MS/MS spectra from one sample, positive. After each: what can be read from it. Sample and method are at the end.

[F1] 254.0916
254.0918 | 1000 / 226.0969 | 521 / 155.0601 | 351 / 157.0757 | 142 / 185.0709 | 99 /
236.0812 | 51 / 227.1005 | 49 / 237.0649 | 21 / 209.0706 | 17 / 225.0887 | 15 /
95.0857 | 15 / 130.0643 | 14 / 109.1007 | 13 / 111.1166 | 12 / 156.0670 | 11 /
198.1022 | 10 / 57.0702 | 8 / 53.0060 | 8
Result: The ion is C14H12N3O2+. Confidence 1.00. Retention time: 9.7 min.
Assigned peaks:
  155.0601 = C10H7N2+ (C4H5NO2 lost)
  157.0757 = C10H9N2+ (C4H3NO2 lost)
  185.0709 = C11H9N2O+ (C3H3NO lost)
  226.0969 = C13H12N3O+ (CO lost)
  236.0812 = C14H10N3O+ (H2O lost)
  237.0649 = C14H9N2O2+ (NH3 lost)
  254.0918 = C14H12N3O2+ (precursor)

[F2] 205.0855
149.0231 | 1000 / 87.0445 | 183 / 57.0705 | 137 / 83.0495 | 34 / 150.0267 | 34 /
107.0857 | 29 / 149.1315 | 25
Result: The ion is C12H13O3+. Confidence 1.00. Retention time: 9.7 min.
Assigned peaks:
  57.0705 = C4H9+ (C8H4O3 lost)
  87.0445 = C4H7O2+ (C8H6O lost)
  149.0231 = C8H5O3+ (C4H8 lost)

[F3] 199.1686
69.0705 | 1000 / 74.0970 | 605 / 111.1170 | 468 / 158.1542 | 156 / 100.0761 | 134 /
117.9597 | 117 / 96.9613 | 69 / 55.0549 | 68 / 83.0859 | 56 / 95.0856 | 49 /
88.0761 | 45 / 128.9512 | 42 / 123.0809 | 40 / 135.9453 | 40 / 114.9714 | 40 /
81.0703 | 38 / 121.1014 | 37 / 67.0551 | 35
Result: Likely formula C12H22O2 ([M+H]+, ion C12H23O2+). Confidence 0.95. Retention time: 9.7 min.
Assigned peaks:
  55.0549 = C4H7+ (C8H16O2 lost)
  69.0705 = C5H9+ (C7H14O2 lost)
  83.0859 = C6H11+ (C6H12O2 lost)
  95.0856 = C7H11+ (C5H12O2 lost)
  111.1170 = C8H15+ (C4H8O2 lost)

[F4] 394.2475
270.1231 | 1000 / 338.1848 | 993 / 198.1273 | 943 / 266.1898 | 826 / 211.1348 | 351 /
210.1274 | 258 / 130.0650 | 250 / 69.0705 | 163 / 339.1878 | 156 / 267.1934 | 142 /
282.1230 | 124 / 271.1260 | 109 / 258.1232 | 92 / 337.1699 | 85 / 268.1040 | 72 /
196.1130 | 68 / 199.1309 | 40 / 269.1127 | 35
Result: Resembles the [M+H]+ spectrum of echinulin (C=CC(C)(C)c1[nH]c2c(CC=C(C)C)cc(CC=C(C)C)cc2c1CC1NC(=O)C(C)NC1=O, m/z 462.3115); the precursor differs by -C5H8. So [M+H]+ of C24H31N3O2. The scaffold is a hypothesis. Retention time: 9.7 min.
Assigned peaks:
  130.0650 = C9H8N+
  196.1130 = C14H14N+ (C10H18N2O2 lost)
  198.1273 = C14H16N+ (C10H16N2O2 lost)
  210.1274 = C15H16N+ (C9H16N2O2 lost)
  211.1348 = C15H17N+•
  258.1232 = C14H16N3O2+ (C10H16 lost)
  266.1898 = C19H24N+ (C5H8N2O2 lost)
  270.1231 = C15H16N3O2+ (C9H16 lost)
  282.1230 = C16H16N3O2+ (C8H16 lost)
  338.1848 = C20H24N3O2+ (C4H8 lost)

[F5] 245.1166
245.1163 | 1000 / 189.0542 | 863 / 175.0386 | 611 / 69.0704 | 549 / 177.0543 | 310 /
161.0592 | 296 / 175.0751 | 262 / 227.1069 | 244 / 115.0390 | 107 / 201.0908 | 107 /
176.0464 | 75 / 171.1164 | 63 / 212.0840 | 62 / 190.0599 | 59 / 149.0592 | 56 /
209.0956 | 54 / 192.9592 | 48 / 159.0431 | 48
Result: The ion is C15H17O3+. Confidence 1.00. Retention time: 9.7 min.
Assigned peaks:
  69.0704 = C5H9+ (C10H8O3 lost)
  115.0390 = C5H7O3+ (C10H10 lost)
  149.0592 = C9H9O2+ (C6H8O lost)
  159.0431 = C10H7O2+ (C5H10O lost)
  161.0592 = C10H9O2+ (C5H8O lost)
  171.1164 = C13H15+ (C2H2O3 lost)
  175.0386 = C10H7O3+ (C5H10 lost)
  175.0751 = C11H11O2+ (C4H6O lost)
  177.0543 = C10H9O3+ (C5H8 lost)
  189.0542 = C11H9O3+ (C4H8 lost)
  201.0908 = C13H13O2+ (C2H4O lost)
  209.0956 = C15H13O+ (2 H2O lost)
  227.1069 = C15H15O2+ (H2O lost)
  245.1163 = C15H17O3+ (precursor)

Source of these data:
The study covers: Bacteria, Fungi
Acquired on: Q Exactive Plus
Study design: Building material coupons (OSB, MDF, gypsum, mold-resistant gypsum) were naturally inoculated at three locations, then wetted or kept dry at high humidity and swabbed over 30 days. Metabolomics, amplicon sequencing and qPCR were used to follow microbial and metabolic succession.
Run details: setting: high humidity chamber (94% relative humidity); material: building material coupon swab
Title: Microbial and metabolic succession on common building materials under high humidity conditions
Keywords: metabolomics, built environment
